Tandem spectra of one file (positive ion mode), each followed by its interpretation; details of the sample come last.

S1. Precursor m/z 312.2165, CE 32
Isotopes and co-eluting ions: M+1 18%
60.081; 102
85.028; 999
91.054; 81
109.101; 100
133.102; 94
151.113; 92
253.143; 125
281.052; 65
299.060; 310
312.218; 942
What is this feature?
Level 3: CAR 10:2 | C17H29NO4 | [M+H]+. Retention 9.7 min.
Peak assignments: 60.081 = C3H10N+; 85.028 = C4H5O2+; 91.054 = C7H7+; 109.101 = C8H13+; 133.102 = C10H13+; 312.218 = precursor

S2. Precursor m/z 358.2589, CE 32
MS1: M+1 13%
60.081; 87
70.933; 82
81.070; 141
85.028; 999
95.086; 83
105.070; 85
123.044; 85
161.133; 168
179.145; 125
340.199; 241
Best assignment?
CAR 12:1;O, C19H35NO5, [M+H]+; acylcarnitine by its class-specific fragments. Retention 9.9 min.
Peak assignments: 60.081 = C3H10N+; 81.070 = C6H9+; 85.028 = C4H5O2+; 95.086 = C7H11+; 105.070 = C8H9+; 123.044 = C7H7O2+; 161.133 = C12H17+

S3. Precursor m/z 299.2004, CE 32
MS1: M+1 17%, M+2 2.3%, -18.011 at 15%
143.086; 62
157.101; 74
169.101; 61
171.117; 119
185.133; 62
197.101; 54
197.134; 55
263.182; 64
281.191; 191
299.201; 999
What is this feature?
Ion formula C20H27O2+; adduct and structure open. Confidence 1.00. Retention 9.7 min.
Peak assignments: 143.086 = C11H11+; 157.101 = C12H13+; 169.101 = C13H13+; 171.117 = C13H15+; 185.133 = C14H17+; 281.191 = C20H25O+ (H2O lost); 299.201 = precursor

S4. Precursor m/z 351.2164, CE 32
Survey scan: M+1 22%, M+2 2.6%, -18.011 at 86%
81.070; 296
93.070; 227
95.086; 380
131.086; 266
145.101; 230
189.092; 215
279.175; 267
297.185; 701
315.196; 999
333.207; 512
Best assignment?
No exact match. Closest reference: dinoprost, CCCCCC(O)C=CC1C(O)CC(O)C1CC=CCCCC(=O)O ([M+H-H2O]+ 337.2373), shifted by +13.9793 (+O -H2). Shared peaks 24, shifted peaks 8. That gives C20H31O5+. The scaffold is a hypothesis. Retention 9.7 min.
Peak assignments: 81.070 = C6H9+; 93.070 = C7H9+; 95.086 = C7H11+; 131.086 = C10H11+; 145.101 = C11H13+; 189.092 = C12H13O2+; 297.185 = C20H25O2+ (3 H2O lost); 315.196 = C20H27O3+ (2 H2O lost); 333.207 = C20H29O4+ (H2O lost)

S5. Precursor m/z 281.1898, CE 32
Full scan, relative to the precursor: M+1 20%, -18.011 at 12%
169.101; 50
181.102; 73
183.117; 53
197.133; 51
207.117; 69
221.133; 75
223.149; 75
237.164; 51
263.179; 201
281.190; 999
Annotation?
Ion formula C20H25O+; adduct and structure open. Confidence 0.99. Retention 9.8 min.
Peak assignments: 169.101 = C13H13+; 181.102 = C14H13+; 183.117 = C14H15+ (C6H10O lost); 197.133 = C15H17+ (C5H8O lost); 207.117 = C16H15+ (C4H10O lost); 221.133 = C17H17+ (C3H8O lost); 223.149 = C17H19+ (C3H6O lost); 237.164 = C18H21+ (C2H4O lost); 263.179 = C20H23+ (H2O lost); 281.190 = precursor

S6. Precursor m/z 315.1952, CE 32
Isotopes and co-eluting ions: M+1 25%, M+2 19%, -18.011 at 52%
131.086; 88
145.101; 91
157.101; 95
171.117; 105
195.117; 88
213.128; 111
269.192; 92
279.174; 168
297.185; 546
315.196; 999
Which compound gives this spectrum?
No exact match. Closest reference: prostaglandin J2, CCCCCC(O)C=CC1=C(C=CCCCCC(=O)O)CCC1=O ([M+H-H2O]+ 317.2111), shifted by -2.0157 (-H2). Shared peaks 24, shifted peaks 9. That gives C20H27O3+. The scaffold is a hypothesis. Co-elutes with S4, which gives this ion as a fragment: possibly formed in the source. Retention 9.8 min.
Peak assignments: 131.086 = C10H11+; 145.101 = C11H13+; 157.101 = C12H13+; 171.117 = C13H15+; 195.117 = C15H15+; 213.128 = C15H17O+; 279.174 = C20H23O+ (2 H2O lost); 297.185 = C20H25O2+ (H2O lost); 315.196 = precursor

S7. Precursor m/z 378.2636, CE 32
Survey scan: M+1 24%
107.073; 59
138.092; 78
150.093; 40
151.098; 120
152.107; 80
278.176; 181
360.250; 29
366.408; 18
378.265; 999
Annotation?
Ion formula C22H36NO4+; adduct and structure open. Confidence 0.98. Retention 9.7 min.
Peak assignments: 107.073 = C7H9N+•; 138.092 = C8H12NO+; 151.098 = C9H13NO+•; 152.107 = C9H14NO+; 278.176 = C16H24NO3+; 378.265 = precursor

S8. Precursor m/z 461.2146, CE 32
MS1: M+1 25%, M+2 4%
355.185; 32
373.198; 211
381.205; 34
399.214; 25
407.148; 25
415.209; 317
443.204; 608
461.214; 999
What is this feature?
Likely formula C23H34O8 ([M+Na]+, ion C23H34NaO8+). Confidence 0.94. Retention 9.9 min.
Peak assignments: 373.198 = C20H30NaO5+ (C3H4O3 lost); 399.214 = C22H32NaO5+ (CH2O3 lost); 415.209 = C22H32NaO6+ (CH2O2 lost); 443.204 = C23H32NaO7+ (H2O lost); 461.214 = precursor

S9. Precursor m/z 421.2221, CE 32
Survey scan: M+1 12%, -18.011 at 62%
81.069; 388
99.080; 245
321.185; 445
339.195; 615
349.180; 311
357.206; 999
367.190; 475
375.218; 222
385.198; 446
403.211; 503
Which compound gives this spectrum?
Likely formula C23H32O7 ([M+H]+, ion C23H33O7+). Confidence 0.73. Retention 9.7 min.
Peak assignments: 81.069 = C6H9+; 99.080 = C6H11O+; 321.185 = C22H25O2+; 339.195 = C22H27O3+ (CH6O4 lost); 349.180 = C23H25O3+ (H8O4 lost); 357.206 = C22H29O4+ (CH2O2 + H2O lost); 367.190 = C23H27O4+ (3 H2O lost); 375.218 = C22H31O5+ (CH2O2 lost); 403.211 = C23H31O6+ (H2O lost)
Chance of each structure for C23H32O7 [M+H]+: CC12CCC3C(CCC4(O)CC(O)CCC34C(=O)O)C1(O)CCC2C1=CC(=O)OC1: 20%; other: 80%

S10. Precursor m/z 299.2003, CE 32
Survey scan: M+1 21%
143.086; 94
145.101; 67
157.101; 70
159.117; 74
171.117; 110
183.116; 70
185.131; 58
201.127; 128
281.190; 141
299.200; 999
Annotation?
Ion formula C20H27O2+; adduct and structure open. Confidence 1.00. Retention 9.9 min.
Peak assignments: 143.086 = C11H11+; 145.101 = C11H13+; 157.101 = C12H13+; 159.117 = C12H15+; 171.117 = C13H15+; 183.116 = C14H15+; 201.127 = C14H17O+ (C6H10O lost); 281.190 = C20H25O+ (H2O lost); 299.200 = precursor

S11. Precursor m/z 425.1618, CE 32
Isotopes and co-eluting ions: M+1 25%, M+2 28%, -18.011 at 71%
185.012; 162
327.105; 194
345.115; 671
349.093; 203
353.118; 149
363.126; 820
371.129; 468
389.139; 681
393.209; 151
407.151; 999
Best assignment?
No confident match or formula. Retention 9.8 min.

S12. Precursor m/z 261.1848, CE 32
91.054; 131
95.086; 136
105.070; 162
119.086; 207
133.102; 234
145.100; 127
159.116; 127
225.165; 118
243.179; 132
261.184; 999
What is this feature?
Ion formula C17H25O2+; adduct and structure open. Confidence 0.99. Retention 9.7 min.
Peak assignments: 91.054 = C7H7+; 95.086 = C7H11+; 105.070 = C8H9+; 119.086 = C9H11+; 133.102 = C10H13+; 145.100 = C11H13+; 159.116 = C12H15+; 261.184 = precursor

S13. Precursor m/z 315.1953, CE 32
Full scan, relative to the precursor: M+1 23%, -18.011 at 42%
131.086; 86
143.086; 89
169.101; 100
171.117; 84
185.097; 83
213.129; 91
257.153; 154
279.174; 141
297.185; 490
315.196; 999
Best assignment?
Ion formula C20H27O3+; adduct and structure open. Confidence 1.00. Retention 9.7 min.
Peak assignments: 131.086 = C10H11+; 143.086 = C11H11+; 169.101 = C13H13+; 171.117 = C13H15+; 185.097 = C13H13O+; 257.153 = C17H21O2+ (C3H6O lost); 279.174 = C20H23O+ (2 H2O lost); 297.185 = C20H25O2+ (H2O lost); 315.196 = precursor

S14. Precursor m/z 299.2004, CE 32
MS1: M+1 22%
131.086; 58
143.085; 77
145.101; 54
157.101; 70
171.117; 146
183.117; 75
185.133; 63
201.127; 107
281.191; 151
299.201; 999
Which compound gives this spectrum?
Ion formula C20H27O2+; adduct and structure open. Confidence 1.00. Retention 9.9 min.
Peak assignments: 131.086 = C10H11+; 143.085 = C11H11+; 145.101 = C11H13+; 157.101 = C12H13+; 171.117 = C13H15+; 183.117 = C14H15+; 185.133 = C14H17+; 201.127 = C14H17O+ (C6H10O lost); 281.191 = C20H25O+ (H2O lost); 299.201 = precursor

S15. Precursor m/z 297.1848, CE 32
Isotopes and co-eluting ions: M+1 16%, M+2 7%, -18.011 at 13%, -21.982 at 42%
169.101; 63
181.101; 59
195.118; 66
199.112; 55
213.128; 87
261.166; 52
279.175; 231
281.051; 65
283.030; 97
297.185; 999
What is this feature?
Ion formula C20H25O2+; adduct and structure open. Confidence 1.00. Retention 9.9 min.
Peak assignments: 169.101 = C13H13+; 181.101 = C14H13+; 199.112 = C14H15O+ (C6H10O lost); 213.128 = C15H17O+ (C5H8O lost); 279.175 = C20H23O+ (H2O lost); 297.185 = precursor

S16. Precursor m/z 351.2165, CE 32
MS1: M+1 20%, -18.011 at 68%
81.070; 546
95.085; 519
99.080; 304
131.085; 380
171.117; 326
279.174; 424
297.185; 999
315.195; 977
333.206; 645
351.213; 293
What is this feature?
Likely formula C20H30O5 ([M+H]+, ion C20H31O5+). Confidence 0.74. Retention 9.8 min.
Peak assignments: 81.070 = C6H9+; 95.085 = C7H11+; 99.080 = C6H11O+; 131.085 = C10H11+; 171.117 = C13H15+; 279.174 = C20H23O+ (H8O4 lost); 297.185 = C20H25O2+ (3 H2O lost); 315.195 = C20H27O3+ (2 H2O lost); 333.206 = C20H29O4+ (H2O lost); 351.213 = precursor

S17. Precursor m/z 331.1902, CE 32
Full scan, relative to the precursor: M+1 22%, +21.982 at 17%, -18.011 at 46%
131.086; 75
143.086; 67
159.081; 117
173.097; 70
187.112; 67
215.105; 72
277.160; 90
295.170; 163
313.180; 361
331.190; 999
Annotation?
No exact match. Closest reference: Prostaglandin E2, CCCCCC(O)C=CC1C(O)CC(=O)C1CC=CCCCC(=O)O ([M+H-2H2O]+ 317.2111), shifted by +13.9793 (+O -H2). (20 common, 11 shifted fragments) That gives C20H27O4+. Treat the relationship as a lead only. Retention 9.8 min.
Peak assignments: 131.086 = C10H11+; 143.086 = C11H11+; 159.081 = C11H11O+; 173.097 = C12H13O+; 187.112 = C13H15O+; 295.170 = C20H23O2+ (2 H2O lost); 313.180 = C20H25O3+ (H2O lost); 331.190 = precursor

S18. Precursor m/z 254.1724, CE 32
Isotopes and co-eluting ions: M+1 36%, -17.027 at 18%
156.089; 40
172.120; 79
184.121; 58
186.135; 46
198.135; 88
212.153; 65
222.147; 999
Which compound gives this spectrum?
Unassigned. Retention 9.9 min.

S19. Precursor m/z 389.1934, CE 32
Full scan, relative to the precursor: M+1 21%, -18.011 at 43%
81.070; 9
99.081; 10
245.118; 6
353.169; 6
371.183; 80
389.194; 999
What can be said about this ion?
Ion formula C20H30NaO6+; adduct and structure open. Confidence 0.96. Retention 9.8 min.
Peak assignments: 81.070 = C6H9+; 99.081 = C6H11O+; 245.118 = C15H17O3+; 371.183 = C20H28NaO5+ (H2O lost); 389.194 = precursor
Chance of each structure for C20H30O6 [M+Na]+: CCCCCC(O)C=CC1C(O)CC2OC(=CCCCC(=O)O)C(=O)C21: 16%; Cyafricanin F, CC(C)C1=C2C3CC4OC(O)(C(O)C4CO)C3(C)CCC2(C)C(O)C1=O: 3%; other: 81%

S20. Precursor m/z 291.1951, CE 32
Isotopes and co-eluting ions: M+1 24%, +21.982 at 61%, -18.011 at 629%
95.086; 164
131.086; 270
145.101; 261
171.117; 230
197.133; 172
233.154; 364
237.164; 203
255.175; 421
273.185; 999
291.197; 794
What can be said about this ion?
Ion formula C18H27O3+; adduct and structure open. Confidence 1.00. Retention 9.8 min.
Peak assignments: 95.086 = C7H11+; 131.086 = C10H11+; 145.101 = C11H13+; 171.117 = C13H15+; 197.133 = C15H17+ (C3H10O3 lost); 233.154 = C15H21O2+ (C3H6O lost); 237.164 = C18H21+ (3 H2O lost); 255.175 = C18H23O+ (2 H2O lost); 273.185 = C18H25O2+ (H2O lost); 291.197 = precursor

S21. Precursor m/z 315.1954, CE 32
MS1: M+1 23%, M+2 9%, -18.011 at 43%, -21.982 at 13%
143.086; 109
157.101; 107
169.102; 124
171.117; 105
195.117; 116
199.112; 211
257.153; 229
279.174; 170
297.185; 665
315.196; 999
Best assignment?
Ion formula C20H27O3+; adduct and structure open. Confidence 1.00. Retention 9.9 min.
Peak assignments: 143.086 = C11H11+; 157.101 = C12H13+; 169.102 = C13H13+; 171.117 = C13H15+; 195.117 = C15H15+; 199.112 = C14H15O+; 257.153 = C17H21O2+ (C3H6O lost); 279.174 = C20H23O+ (2 H2O lost); 297.185 = C20H25O2+ (H2O lost); 315.196 = precursor

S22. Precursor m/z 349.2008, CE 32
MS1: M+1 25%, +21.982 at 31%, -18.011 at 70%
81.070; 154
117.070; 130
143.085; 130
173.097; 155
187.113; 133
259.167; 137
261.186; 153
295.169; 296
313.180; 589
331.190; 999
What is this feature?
Likely formula C20H28O5 ([M+H]+, ion C20H29O5+). Confidence 0.84. Retention 9.7 min.
Peak assignments: 81.070 = C6H9+; 117.070 = C9H9+; 143.085 = C11H11+; 173.097 = C12H13O+; 261.186 = C17H25O2+ (C3H4O3 lost); 295.169 = C20H23O2+ (3 H2O lost); 313.180 = C20H25O3+ (2 H2O lost); 331.190 = C20H27O4+ (H2O lost)

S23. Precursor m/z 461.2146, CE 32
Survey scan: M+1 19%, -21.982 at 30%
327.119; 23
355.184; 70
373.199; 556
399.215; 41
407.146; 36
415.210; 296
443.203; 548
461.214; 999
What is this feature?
Likely formula C23H34O8 ([M+Na]+, ion C23H34NaO8+). Confidence 0.96. Retention 9.8 min.
Peak assignments: 373.199 = C20H30NaO5+ (C3H4O3 lost); 399.215 = C22H32NaO5+ (CH2O3 lost); 415.210 = C22H32NaO6+ (CH2O2 lost); 443.203 = C23H32NaO7+ (H2O lost); 461.214 = precursor

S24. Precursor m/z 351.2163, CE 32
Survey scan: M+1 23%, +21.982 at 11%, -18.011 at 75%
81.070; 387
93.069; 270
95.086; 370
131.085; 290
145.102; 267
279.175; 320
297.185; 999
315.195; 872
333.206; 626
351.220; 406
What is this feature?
Likely formula C20H30O5 ([M+H]+, ion C20H31O5+). Confidence 0.74. Retention 9.9 min.
Peak assignments: 81.070 = C6H9+; 93.069 = C7H9+; 95.086 = C7H11+; 131.085 = C10H11+; 145.102 = C11H13+; 279.175 = C20H23O+ (H8O4 lost); 297.185 = C20H25O2+ (3 H2O lost); 315.195 = C20H27O3+ (2 H2O lost); 333.206 = C20H29O4+ (H2O lost); 351.220 = precursor

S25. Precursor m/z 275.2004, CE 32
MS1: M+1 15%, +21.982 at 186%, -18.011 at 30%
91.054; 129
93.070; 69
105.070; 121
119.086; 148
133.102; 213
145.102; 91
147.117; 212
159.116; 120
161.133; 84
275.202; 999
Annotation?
Ion formula C18H27O2+; adduct and structure open. Confidence 1.00. Retention 9.9 min.
Peak assignments: 91.054 = C7H7+; 93.070 = C7H9+; 105.070 = C8H9+; 119.086 = C9H11+; 133.102 = C10H13+; 145.102 = C11H13+; 147.117 = C11H15+; 159.116 = C12H15+; 161.133 = C12H17+; 275.202 = precursor

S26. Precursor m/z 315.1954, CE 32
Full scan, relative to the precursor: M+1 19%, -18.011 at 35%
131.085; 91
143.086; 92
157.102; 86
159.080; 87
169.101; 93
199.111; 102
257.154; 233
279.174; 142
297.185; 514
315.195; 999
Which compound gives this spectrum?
Ion formula C20H27O3+; adduct and structure open. Confidence 1.00. Retention 9.8 min.
Peak assignments: 131.085 = C10H11+; 143.086 = C11H11+; 157.102 = C12H13+; 159.080 = C11H11O+; 169.101 = C13H13+; 199.111 = C14H15O+; 257.154 = C17H21O2+ (C3H6O lost); 279.174 = C20H23O+ (2 H2O lost); 297.185 = C20H25O2+ (H2O lost); 315.195 = precursor

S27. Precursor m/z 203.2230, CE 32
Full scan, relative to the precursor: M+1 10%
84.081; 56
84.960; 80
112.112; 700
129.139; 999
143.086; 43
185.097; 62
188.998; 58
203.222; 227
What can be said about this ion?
Putatively Spermine (C10H26N4, [M+H]+): NCCCNCCCCNCCCN. Retention 9.7 min.
Peak assignments: 84.081 = C5H10N+; 129.139 = C7H17N2+ (piece *CCCCNCCCN); 203.222 = precursor

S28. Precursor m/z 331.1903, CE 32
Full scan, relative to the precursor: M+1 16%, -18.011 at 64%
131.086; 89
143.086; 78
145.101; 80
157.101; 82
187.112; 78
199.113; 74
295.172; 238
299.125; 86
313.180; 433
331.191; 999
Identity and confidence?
Ion formula C20H27O4+; adduct and structure open. Confidence 0.98. Retention 9.7 min.
Peak assignments: 131.086 = C10H11+; 143.086 = C11H11+; 145.101 = C11H13+; 157.101 = C12H13+; 187.112 = C13H15O+; 313.180 = C20H25O3+ (H2O lost); 331.191 = precursor

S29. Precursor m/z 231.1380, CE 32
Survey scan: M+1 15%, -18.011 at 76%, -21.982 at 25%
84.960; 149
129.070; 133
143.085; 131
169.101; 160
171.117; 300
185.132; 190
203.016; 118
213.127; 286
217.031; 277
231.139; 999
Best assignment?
Ion formula C15H19O2+; adduct and structure open. Confidence 0.99. Retention 9.8 min.
Peak assignments: 129.070 = C10H9+; 143.085 = C11H11+ (C4H8O2 lost); 169.101 = C13H13+ (C2H6O2 lost); 171.117 = C13H15+ (C2H4O2 lost); 185.132 = C14H17+ (CH2O2 lost); 213.127 = C15H17O+ (H2O lost); 231.139 = precursor

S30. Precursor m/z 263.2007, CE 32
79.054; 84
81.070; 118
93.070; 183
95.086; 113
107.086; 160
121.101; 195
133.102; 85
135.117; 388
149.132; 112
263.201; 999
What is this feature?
Ion formula C17H27O2+; adduct and structure open. Confidence 1.00. Retention 9.9 min.
Peak assignments: 79.054 = C6H7+; 81.070 = C6H9+; 93.070 = C7H9+; 95.086 = C7H11+; 107.086 = C8H11+; 121.101 = C9H13+; 133.102 = C10H13+; 135.117 = C10H15+; 149.132 = C11H17+; 263.201 = precursor

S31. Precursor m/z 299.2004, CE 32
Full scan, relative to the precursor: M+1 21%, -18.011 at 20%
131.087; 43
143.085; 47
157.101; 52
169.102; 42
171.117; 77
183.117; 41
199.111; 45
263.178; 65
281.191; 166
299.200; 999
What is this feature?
Ion formula C20H27O2+; adduct and structure open. Confidence 1.00. Retention 9.8 min.
Peak assignments: 143.085 = C11H11+; 157.101 = C12H13+; 169.102 = C13H13+; 171.117 = C13H15+; 183.117 = C14H15+; 281.191 = C20H25O+ (H2O lost); 299.200 = precursor

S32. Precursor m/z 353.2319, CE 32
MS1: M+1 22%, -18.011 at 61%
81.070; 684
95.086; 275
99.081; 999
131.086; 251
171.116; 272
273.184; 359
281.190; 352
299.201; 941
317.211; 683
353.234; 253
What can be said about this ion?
Ion formula C20H33O5+; adduct and structure open. Confidence 1.00. Retention 9.7 min.
Peak assignments: 81.070 = C6H9+; 95.086 = C7H11+; 99.081 = C6H11O+; 131.086 = C10H11+; 171.116 = C13H15+; 273.184 = C18H25O2+ (C2H8O3 lost); 281.190 = C20H25O+ (H8O4 lost); 299.201 = C20H27O2+ (3 H2O lost); 317.211 = C20H29O3+ (2 H2O lost); 353.234 = precursor

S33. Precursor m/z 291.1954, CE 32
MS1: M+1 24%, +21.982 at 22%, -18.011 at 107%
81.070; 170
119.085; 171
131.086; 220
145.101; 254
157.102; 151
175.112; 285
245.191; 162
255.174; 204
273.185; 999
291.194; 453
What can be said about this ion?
Ion formula C18H27O3+; adduct and structure open. Confidence 1.00. Retention 9.9 min.
Peak assignments: 81.070 = C6H9+; 119.085 = C9H11+; 131.086 = C10H11+; 145.101 = C11H13+; 157.102 = C12H13+; 175.112 = C12H15O+; 245.191 = C17H25O+ (CH2O2 lost); 255.174 = C18H23O+ (2 H2O lost); 273.185 = C18H25O2+ (H2O lost); 291.194 = precursor

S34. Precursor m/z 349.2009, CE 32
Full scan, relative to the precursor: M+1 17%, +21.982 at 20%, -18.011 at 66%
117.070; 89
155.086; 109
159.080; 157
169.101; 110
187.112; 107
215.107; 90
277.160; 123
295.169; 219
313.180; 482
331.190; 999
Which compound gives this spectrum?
Ion formula C20H29O5+; adduct and structure open. Confidence 1.00. Retention 9.8 min.
Peak assignments: 117.070 = C9H9+; 155.086 = C12H11+; 159.080 = C11H11O+; 169.101 = C13H13+; 187.112 = C13H15O+; 215.107 = C14H15O2+; 295.169 = C20H23O2+ (3 H2O lost); 313.180 = C20H25O3+ (2 H2O lost); 331.190 = C20H27O4+ (H2O lost)

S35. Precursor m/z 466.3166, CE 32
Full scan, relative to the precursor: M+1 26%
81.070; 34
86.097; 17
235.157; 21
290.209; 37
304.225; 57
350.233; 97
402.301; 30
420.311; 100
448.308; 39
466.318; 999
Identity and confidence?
Ion formula C26H44NO6+; adduct and structure open. Confidence 0.90. Retention 9.7 min.
Peak assignments: 81.070 = C6H9+; 86.097 = C5H12N+; 235.157 = C14H21NO2+•; 350.233 = C20H32NO4+; 402.301 = C25H40NO3+ (CH2O2 + H2O lost); 420.311 = C25H42NO4+ (CH2O2 lost); 448.308 = C26H42NO5+ (H2O lost); 466.318 = precursor

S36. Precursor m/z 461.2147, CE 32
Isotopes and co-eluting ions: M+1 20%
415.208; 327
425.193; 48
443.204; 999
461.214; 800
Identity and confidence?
Likely formula C23H34O8 ([M+Na]+, ion C23H34NaO8+). Confidence 0.95. Retention 9.7 min.
Peak assignments: 415.208 = C22H32NaO6+ (CH2O2 lost); 443.204 = C23H32NaO7+ (H2O lost); 461.214 = precursor

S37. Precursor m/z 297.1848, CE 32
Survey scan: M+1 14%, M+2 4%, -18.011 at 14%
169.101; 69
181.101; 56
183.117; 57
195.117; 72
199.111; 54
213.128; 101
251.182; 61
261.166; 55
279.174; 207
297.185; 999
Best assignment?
Ion formula C20H25O2+; adduct and structure open. Confidence 1.00. Retention 9.8 min.
Peak assignments: 169.101 = C13H13+; 181.101 = C14H13+; 183.117 = C14H15+; 195.117 = C15H15+; 199.111 = C14H15O+ (C6H10O lost); 213.128 = C15H17O+ (C5H8O lost); 279.174 = C20H23O+ (H2O lost); 297.185 = precursor

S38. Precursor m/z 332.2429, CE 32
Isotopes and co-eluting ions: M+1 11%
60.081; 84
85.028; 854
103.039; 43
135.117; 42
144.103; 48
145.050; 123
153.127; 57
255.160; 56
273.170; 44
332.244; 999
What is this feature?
Level 3: CAR 10:0;O | C17H33NO5 | [M+H]+. Retention 9.8 min.
Peak assignments: 60.081 = C3H10N+; 85.028 = C4H5O2+; 103.039 = C4H7O3+; 135.117 = C10H15+; 144.103 = C7H14NO2+; 145.050 = C6H9O4+; 153.127 = C10H17O+; 255.160 = C14H23O4+ (C3H11NO lost); 273.170 = C14H25O5+ (C3H9N lost); 332.244 = precursor

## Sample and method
Species: Homo sapiens
Instrument: Thermo Q Exactive HF-X Orbitrap
Preparation in this study: Seminal plasma (50 µL) extracted with methanol containing tryptophan-d5, dried, reconstituted in water-methanol; reversed-phase UPLC HSS T3 C18, Q Exactive HF-X Orbitrap.
Clinical group: normal semen quality
Material: seminal plasma
Birth outcome: Live birth
Sample: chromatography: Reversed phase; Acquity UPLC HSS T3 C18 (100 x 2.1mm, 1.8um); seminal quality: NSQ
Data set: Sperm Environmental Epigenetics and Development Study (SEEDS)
